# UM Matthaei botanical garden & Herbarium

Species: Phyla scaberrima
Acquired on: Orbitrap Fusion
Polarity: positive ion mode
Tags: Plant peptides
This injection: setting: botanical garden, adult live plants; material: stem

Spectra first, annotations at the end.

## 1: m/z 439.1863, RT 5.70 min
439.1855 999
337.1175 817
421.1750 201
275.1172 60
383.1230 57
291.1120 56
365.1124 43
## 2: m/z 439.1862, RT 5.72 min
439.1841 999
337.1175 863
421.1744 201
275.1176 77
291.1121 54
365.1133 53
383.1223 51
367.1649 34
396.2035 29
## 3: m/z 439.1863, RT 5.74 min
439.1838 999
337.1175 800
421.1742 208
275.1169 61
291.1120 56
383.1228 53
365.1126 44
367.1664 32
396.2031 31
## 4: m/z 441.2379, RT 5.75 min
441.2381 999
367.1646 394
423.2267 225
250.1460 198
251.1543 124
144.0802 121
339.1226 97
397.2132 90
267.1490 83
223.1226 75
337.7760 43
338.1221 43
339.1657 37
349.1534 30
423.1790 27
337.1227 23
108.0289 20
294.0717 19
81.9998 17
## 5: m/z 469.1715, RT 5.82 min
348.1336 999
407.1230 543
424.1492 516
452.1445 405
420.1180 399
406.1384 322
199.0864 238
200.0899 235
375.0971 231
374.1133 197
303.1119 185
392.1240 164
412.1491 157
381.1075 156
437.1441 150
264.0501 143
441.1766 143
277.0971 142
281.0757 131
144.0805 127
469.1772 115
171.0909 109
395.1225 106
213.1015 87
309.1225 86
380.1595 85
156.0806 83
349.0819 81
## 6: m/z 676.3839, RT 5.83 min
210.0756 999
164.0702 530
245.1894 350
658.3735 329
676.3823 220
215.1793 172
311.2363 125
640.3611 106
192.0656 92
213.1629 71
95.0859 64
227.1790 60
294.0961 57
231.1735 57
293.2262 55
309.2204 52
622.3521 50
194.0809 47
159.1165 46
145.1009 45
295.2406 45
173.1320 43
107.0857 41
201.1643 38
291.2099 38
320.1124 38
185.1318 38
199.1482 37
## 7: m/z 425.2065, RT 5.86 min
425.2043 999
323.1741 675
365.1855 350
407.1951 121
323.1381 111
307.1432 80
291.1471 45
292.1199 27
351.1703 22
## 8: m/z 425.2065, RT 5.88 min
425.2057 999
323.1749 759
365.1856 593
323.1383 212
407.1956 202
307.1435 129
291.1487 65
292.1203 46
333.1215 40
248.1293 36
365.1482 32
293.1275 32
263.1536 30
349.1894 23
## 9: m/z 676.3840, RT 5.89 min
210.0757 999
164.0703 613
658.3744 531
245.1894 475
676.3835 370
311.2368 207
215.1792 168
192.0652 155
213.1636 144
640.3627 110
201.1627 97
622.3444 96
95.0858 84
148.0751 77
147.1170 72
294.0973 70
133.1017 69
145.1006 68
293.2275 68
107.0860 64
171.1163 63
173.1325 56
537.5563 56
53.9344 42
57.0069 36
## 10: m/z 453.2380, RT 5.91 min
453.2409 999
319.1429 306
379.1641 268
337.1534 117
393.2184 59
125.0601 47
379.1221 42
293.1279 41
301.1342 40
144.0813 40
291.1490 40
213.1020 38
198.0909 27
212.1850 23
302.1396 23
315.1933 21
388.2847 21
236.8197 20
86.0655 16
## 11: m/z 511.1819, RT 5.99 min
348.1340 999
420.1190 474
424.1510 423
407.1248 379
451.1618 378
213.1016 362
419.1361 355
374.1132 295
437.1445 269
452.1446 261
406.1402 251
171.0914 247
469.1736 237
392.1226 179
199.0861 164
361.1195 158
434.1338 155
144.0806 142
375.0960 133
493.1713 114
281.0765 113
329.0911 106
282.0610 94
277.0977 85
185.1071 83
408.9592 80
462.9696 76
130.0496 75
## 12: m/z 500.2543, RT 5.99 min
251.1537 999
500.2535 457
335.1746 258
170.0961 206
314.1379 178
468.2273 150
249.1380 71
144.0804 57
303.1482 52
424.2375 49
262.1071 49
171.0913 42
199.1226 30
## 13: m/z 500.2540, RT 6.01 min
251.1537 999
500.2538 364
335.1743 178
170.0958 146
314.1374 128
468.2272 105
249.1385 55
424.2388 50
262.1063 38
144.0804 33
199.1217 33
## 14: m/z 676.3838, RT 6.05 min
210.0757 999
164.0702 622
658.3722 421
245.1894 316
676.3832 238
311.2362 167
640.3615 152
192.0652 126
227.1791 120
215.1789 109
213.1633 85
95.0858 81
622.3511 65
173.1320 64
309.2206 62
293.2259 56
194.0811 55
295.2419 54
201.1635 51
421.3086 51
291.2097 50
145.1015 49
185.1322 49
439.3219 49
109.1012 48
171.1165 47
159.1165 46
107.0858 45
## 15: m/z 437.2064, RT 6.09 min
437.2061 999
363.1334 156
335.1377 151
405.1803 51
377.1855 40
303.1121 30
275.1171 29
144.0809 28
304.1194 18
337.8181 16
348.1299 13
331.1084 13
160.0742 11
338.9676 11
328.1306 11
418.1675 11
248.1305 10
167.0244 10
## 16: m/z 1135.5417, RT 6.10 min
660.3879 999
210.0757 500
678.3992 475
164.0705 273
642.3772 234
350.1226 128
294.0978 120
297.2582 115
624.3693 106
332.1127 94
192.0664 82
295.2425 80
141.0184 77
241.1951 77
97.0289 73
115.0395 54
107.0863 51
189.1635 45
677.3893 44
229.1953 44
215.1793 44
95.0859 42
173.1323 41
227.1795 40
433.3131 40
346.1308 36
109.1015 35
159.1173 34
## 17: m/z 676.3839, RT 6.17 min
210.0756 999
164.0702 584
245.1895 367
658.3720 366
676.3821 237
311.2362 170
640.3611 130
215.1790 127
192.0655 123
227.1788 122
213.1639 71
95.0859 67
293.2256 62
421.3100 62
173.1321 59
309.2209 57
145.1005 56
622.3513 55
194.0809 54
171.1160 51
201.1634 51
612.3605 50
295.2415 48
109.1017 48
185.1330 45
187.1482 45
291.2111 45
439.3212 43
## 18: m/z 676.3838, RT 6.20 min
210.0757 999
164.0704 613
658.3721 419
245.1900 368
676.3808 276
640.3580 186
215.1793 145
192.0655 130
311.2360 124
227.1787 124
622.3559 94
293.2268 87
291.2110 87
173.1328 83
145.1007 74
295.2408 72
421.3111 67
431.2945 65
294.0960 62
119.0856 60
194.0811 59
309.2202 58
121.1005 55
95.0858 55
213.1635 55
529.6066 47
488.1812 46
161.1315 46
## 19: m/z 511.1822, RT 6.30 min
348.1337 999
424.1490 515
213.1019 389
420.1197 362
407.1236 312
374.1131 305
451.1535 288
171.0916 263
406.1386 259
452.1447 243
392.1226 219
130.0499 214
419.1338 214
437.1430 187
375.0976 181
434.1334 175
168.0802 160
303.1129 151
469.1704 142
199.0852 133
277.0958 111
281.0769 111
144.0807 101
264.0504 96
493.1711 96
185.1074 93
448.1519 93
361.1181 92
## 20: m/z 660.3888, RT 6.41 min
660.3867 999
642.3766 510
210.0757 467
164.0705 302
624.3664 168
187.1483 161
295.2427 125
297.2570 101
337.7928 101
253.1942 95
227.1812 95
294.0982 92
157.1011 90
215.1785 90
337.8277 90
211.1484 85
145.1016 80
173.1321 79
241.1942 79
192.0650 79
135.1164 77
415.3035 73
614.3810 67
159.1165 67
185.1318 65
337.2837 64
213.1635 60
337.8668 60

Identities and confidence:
1 (439.1863): Tentative composition C24H27N2O6+.
Peak formulas, by exact mass: 275.1172 = C18H15N2O+ (loss of C6H12O5); 291.1120 = C18H15N2O2+ (loss of C6H12O4); 337.1175 = C19H17N2O4+ (loss of C5H10O2); 365.1124 = C20H17N2O5+ (loss of C4H10O); 383.1230 = C20H19N2O6+ (loss of C4H8); 421.1750 = C24H25N2O5+ (loss of H2O); 439.1855 = precursor
2 (439.1862): Tentative composition C24H27N2O6+.
Peak formulas, by exact mass: 275.1176 = C18H15N2O+ (loss of C6H12O5); 291.1121 = C18H15N2O2+ (loss of C6H12O4); 337.1175 = C19H17N2O4+ (loss of C5H10O2); 365.1133 = C20H17N2O5+ (loss of C4H10O); 383.1223 = C20H19N2O6+ (loss of C4H8); 421.1744 = C24H25N2O5+ (loss of H2O); 439.1841 = precursor
3 (439.1863): Tentative composition C24H27N2O6+.
Peak formulas, by exact mass: 275.1169 = C18H15N2O+ (loss of C6H12O5); 291.1120 = C18H15N2O2+ (loss of C6H12O4); 337.1175 = C19H17N2O4+ (loss of C5H10O2); 365.1126 = C20H17N2O5+ (loss of C4H10O); 383.1228 = C20H19N2O6+ (loss of C4H8); 421.1742 = C24H25N2O5+ (loss of H2O); 439.1838 = precursor
4 (441.2379): Ion C25H33N2O5+, likely [M+H]+ of C25H32N2O5; structure open. (p = 0.86).
Peak formulas, by exact mass: 108.0289 = C2H6NO4+; 144.0802 = C10H10N+; 223.1226 = C15H15N2+; 250.1460 = C17H18N2+•; 251.1543 = C17H19N2+ (loss of C8H14O5); 267.1490 = C17H19N2O+ (loss of C8H14O4); 339.1226 = C20H19O5+ (loss of C5H14N2); 367.1646 = C21H23N2O4+ (loss of C4H10O); 423.2267 = C25H31N2O4+ (loss of H2O); 441.2381 = precursor
5 (469.1715): Ion C23H25N4O7+, likely [M+H]+ of C23H24N4O7; structure open.
Peak formulas, by exact mass: 144.0805 = C10H10N+; 156.0806 = C11H10N+; 171.0909 = C11H11N2+; 199.0864 = C12H11N2O+; 200.0899 = C7H12N4O3+•; 213.1015 = C13H13N2O+; 264.0501 = C12H10NO6+; 277.0971 = C17H13N2O2+ (loss of C6H12N2O5); 281.0757 = C12H13N2O6+ (loss of C11H12N2O); 303.1119 = C19H15N2O2+ (loss of C4H10N2O5); 309.1225 = C18H17N2O3+ (loss of C5H8N2O4); 348.1336 = C20H18N3O3+ (loss of C3H7NO4); 349.0819 = C19H13N2O5+ (loss of C4H12N2O2); 374.1133 = C21H16N3O4+ (loss of C2H9NO3); 375.0971 = C21H15N2O5+ (loss of C2H10N2O2); 380.1595 = C21H22N3O4+ (loss of C2H3NO3); 381.1075 = C20H17N2O6+ (loss of C3H8N2O); 392.1240 = C21H18N3O5+ (loss of C2H7NO2); 395.1225 = C21H19N2O6+ (loss of C2H6N2O); 406.1384 = C22H20N3O5+ (loss of CH5NO2); 407.1230 = C22H19N2O6+ (loss of CH6N2O); 412.1491 = C21H22N3O6+ (loss of C2H3NO); 420.1180 = C22H18N3O6+ (loss of CH7NO); 424.1492 = C22H22N3O6+ (loss of CH3NO); 437.1441 = C22H21N4O6+ (loss of CH4O); 441.1766 = C22H25N4O6+ (loss of CO); 452.1445 = C23H22N3O7+ (loss of NH3)
6 (676.3839): Tentative composition C40H54NO8+. (p = 0.66).
Peak formulas, by exact mass: 95.0859 = C7H11+; 107.0857 = C8H11+; 145.1009 = C11H13+; 159.1165 = C12H15+; 164.0702 = C9H10NO2+; 173.1320 = C13H17+; 192.0656 = C10H10NO3+; 194.0809 = C10H12NO3+; 210.0756 = C10H12NO4+; 213.1629 = C16H21+; 215.1793 = C16H23+; 227.1790 = C17H23+; 231.1735 = C16H23O+; 245.1894 = C17H25O+; 293.2262 = C22H29+; 294.0961 = C14H16NO6+; 309.2204 = C22H29O+; 311.2363 = C22H31O+; 622.3521 = C40H48NO5+ (loss of 3 H2O); 640.3611 = C40H50NO6+ (loss of 2 H2O); 658.3735 = C40H52NO7+ (loss of H2O); 676.3823 = precursor
7 (425.2065): Ion C24H29N2O5+, likely [M+H]+ of C24H28N2O5; structure open. (p = 0.74).
Peak formulas, by exact mass: 307.1432 = C19H19N2O2+ (loss of C5H10O3); 323.1381 = C19H19N2O3+ (loss of C5H10O2); 323.1741 = C20H23N2O2+ (loss of C4H6O3); 365.1855 = C22H25N2O3+ (loss of C2H4O2); 407.1951 = C24H27N2O4+ (loss of H2O); 425.2043 = precursor
8 (425.2065): Ion C24H29N2O5+, likely [M+H]+ of C24H28N2O5; structure open. (p = 0.73).
Peak formulas, by exact mass: 291.1487 = C19H19N2O+ (loss of C5H10O4); 293.1275 = C18H17N2O2+ (loss of C6H12O3); 307.1435 = C19H19N2O2+ (loss of C5H10O3); 323.1383 = C19H19N2O3+ (loss of C5H10O2); 323.1749 = C20H23N2O2+ (loss of C4H6O3); 365.1482 = C21H21N2O4+ (loss of C3H8O); 365.1856 = C22H25N2O3+ (loss of C2H4O2); 407.1956 = C24H27N2O4+ (loss of H2O); 425.2057 = precursor
9 (676.3840): Tentative composition C40H54NO8+.
Peak formulas, by exact mass: 95.0858 = C7H11+; 107.0860 = C8H11+; 133.1017 = C10H13+; 145.1006 = C11H13+; 147.1170 = C11H15+; 148.0751 = C9H10NO+; 164.0703 = C9H10NO2+; 171.1163 = C13H15+; 173.1325 = C13H17+; 192.0652 = C10H10NO3+; 201.1627 = C15H21+; 210.0757 = C10H12NO4+; 213.1636 = C16H21+; 215.1792 = C16H23+; 245.1894 = C17H25O+; 294.0973 = C14H16NO6+; 311.2368 = C22H31O+; 640.3627 = C40H50NO6+ (loss of 2 H2O); 658.3744 = C40H52NO7+ (loss of H2O); 676.3835 = precursor
10 (453.2380): No confident match or formula.
11 (511.1819): Ion C25H27N4O8+, likely [M+H]+ of C25H26N4O8; structure open. (p = 0.96).
Peak formulas, by exact mass: 130.0496 = C5H8NO3+; 144.0806 = C10H10N+; 171.0914 = C11H11N2+; 185.1071 = C12H13N2+; 199.0861 = C12H11N2O+; 213.1016 = C13H13N2O+; 277.0977 = C17H13N2O2+; 281.0765 = C12H13N2O6+; 282.0610 = C12H12NO7+; 329.0911 = C20H13N2O3+ (loss of C5H14N2O5); 348.1340 = C20H18N3O3+ (loss of C5H9NO5); 361.1195 = C24H15N3O+•; 374.1132 = C21H16N3O4+ (loss of C4H11NO4); 375.0960 = C21H15N2O5+ (loss of C4H12N2O3); 392.1226 = C21H18N3O5+ (loss of C4H9NO3); 406.1402 = C22H20N3O5+ (loss of C3H7NO3); 419.1361 = C24H21NO6+•; 420.1190 = C22H18N3O6+ (loss of C3H9NO2); 434.1338 = C23H20N3O6+ (loss of C2H7NO2); 437.1445 = C22H21N4O6+ (loss of C3H6O2); 452.1446 = C23H22N3O7+ (loss of C2H5NO); 493.1713 = C25H25N4O7+ (loss of H2O)
12 (500.2543): Composition C30H34N3O4+; not identified further. (p = 0.97).
Peak formulas, by exact mass: 144.0804 = C10H10N+; 170.0961 = C12H12N+; 171.0913 = C11H11N2+; 249.1380 = C17H17N2+; 251.1537 = C17H19N2+; 262.1071 = C14H16NO4+; 303.1482 = C20H19N2O+ (loss of C10H15NO3); 314.1379 = C18H20NO4+ (loss of C12H14N2); 335.1746 = C21H23N2O2+ (loss of C9H11NO2); 424.2375 = C28H30N3O+ (loss of C2H4O3); 468.2273 = C29H30N3O3+ (loss of CH4O); 500.2535 = precursor
13 (500.2540): Composition C30H34N3O4+; not identified further.
Peak formulas, by exact mass: 170.0958 = C12H12N+; 249.1385 = C17H17N2+; 251.1537 = C17H19N2+; 314.1374 = C18H20NO4+ (loss of C12H14N2); 335.1743 = C21H23N2O2+ (loss of C9H11NO2); 468.2272 = C29H30N3O3+ (loss of CH4O); 500.2538 = precursor
14 (676.3838): Tentative composition C40H54NO8+.
Peak formulas, by exact mass: 95.0858 = C7H11+; 107.0858 = C8H11+; 109.1012 = C8H13+; 145.1015 = C11H13+; 159.1165 = C12H15+; 164.0702 = C9H10NO2+; 171.1165 = C13H15+; 173.1320 = C13H17+; 185.1322 = C14H17+; 192.0652 = C10H10NO3+; 194.0811 = C10H12NO3+; 201.1635 = C15H21+; 210.0757 = C10H12NO4+; 213.1633 = C16H21+; 215.1789 = C16H23+; 227.1791 = C17H23+; 245.1894 = C17H25O+; 291.2097 = C22H27+; 293.2259 = C22H29+; 295.2419 = C22H31+; 309.2206 = C22H29O+; 311.2362 = C22H31O+; 421.3086 = C29H41O2+; 622.3511 = C40H48NO5+ (loss of 3 H2O); 640.3615 = C40H50NO6+ (loss of 2 H2O); 658.3722 = C40H52NO7+ (loss of H2O); 676.3832 = precursor
15 (437.2064): Composition C25H29N2O5+; not identified further.
Peak formulas, by exact mass: 144.0809 = C10H10N+; 275.1171 = C18H15N2O+ (loss of C7H14O4); 303.1121 = C19H15N2O2+ (loss of C6H14O3); 304.1194 = C19H16N2O2+•; 335.1377 = C20H19N2O3+ (loss of C5H10O2); 363.1334 = C21H19N2O4+ (loss of C4H10O); 377.1855 = C23H25N2O3+ (loss of C2H4O2); 405.1803 = C24H25N2O4+ (loss of CH4O); 437.2061 = precursor
16 (1135.5417): No confident match or formula.
17 (676.3839): Tentative composition C40H54NO8+.
Peak formulas, by exact mass: 95.0859 = C7H11+; 109.1017 = C8H13+; 145.1005 = C11H13+; 164.0702 = C9H10NO2+; 171.1160 = C13H15+; 173.1321 = C13H17+; 185.1330 = C14H17+; 187.1482 = C14H19+; 192.0655 = C10H10NO3+; 194.0809 = C10H12NO3+; 201.1634 = C15H21+; 210.0756 = C10H12NO4+; 213.1639 = C16H21+; 215.1790 = C16H23+; 227.1788 = C17H23+; 245.1895 = C17H25O+; 291.2111 = C22H27+; 293.2256 = C22H29+; 295.2415 = C22H31+; 309.2209 = C22H29O+; 311.2362 = C22H31O+; 421.3100 = C29H41O2+; 439.3212 = C29H43O3+; 622.3513 = C40H48NO5+ (loss of 3 H2O); 640.3611 = C40H50NO6+ (loss of 2 H2O); 658.3720 = C40H52NO7+ (loss of H2O); 676.3821 = precursor
18 (676.3838): Tentative composition C40H54NO8+. (p = 0.66).
Peak formulas, by exact mass: 95.0858 = C7H11+; 119.0856 = C9H11+; 121.1005 = C9H13+; 145.1007 = C11H13+; 161.1315 = C12H17+; 164.0704 = C9H10NO2+; 173.1328 = C13H17+; 192.0655 = C10H10NO3+; 194.0811 = C10H12NO3+; 210.0757 = C10H12NO4+; 213.1635 = C16H21+; 215.1793 = C16H23+; 227.1787 = C17H23+; 245.1900 = C17H25O+; 291.2110 = C22H27+; 293.2268 = C22H29+; 294.0960 = C14H16NO6+; 295.2408 = C22H31+; 309.2202 = C22H29O+; 311.2360 = C22H31O+; 431.2945 = C30H39O2+; 658.3721 = C40H52NO7+ (loss of H2O); 676.3808 = precursor
19 (511.1822): Ion C25H27N4O8+, likely [M+H]+ of C25H26N4O8; structure open.
Peak formulas, by exact mass: 130.0499 = C5H8NO3+; 144.0807 = C10H10N+; 168.0802 = C12H10N+; 171.0916 = C11H11N2+; 185.1074 = C12H13N2+; 213.1019 = C13H13N2O+; 264.0504 = C12H10NO6+; 277.0958 = C17H13N2O2+; 281.0769 = C12H13N2O6+; 303.1129 = C19H15N2O2+; 348.1337 = C20H18N3O3+ (loss of C5H9NO5); 361.1181 = C21H17N2O4+ (loss of C4H10N2O4); 374.1131 = C21H16N3O4+ (loss of C4H11NO4); 375.0976 = C21H15N2O5+ (loss of C4H12N2O3); 392.1226 = C21H18N3O5+ (loss of C4H9NO3); 406.1386 = C22H20N3O5+ (loss of C3H7NO3); 407.1236 = C22H19N2O6+ (loss of C3H8N2O2); 419.1338 = C22H19N4O5+ (loss of C3H8O3); 424.1490 = C22H22N3O6+ (loss of C3H5NO2); 434.1334 = C23H20N3O6+ (loss of C2H7NO2); 452.1447 = C23H22N3O7+ (loss of C2H5NO); 469.1704 = C23H25N4O7+ (loss of C2H2O); 493.1711 = C25H25N4O7+ (loss of H2O)
20 (660.3888): Tentative composition C40H54NO7+. (p = 0.63).
Peak formulas, by exact mass: 135.1164 = C10H15+; 145.1016 = C11H13+; 157.1011 = C12H13+; 159.1165 = C12H15+; 164.0705 = C9H10NO2+; 173.1321 = C13H17+; 185.1318 = C14H17+; 187.1483 = C14H19+; 192.0650 = C10H10NO3+; 210.0757 = C10H12NO4+; 211.1484 = C16H19+; 213.1635 = C16H21+; 215.1785 = C16H23+; 241.1942 = C18H25+; 253.1942 = C19H25+; 297.2570 = C22H33+; 624.3664 = C40H50NO5+ (loss of 2 H2O); 642.3766 = C40H52NO6+ (loss of H2O); 660.3867 = precursor
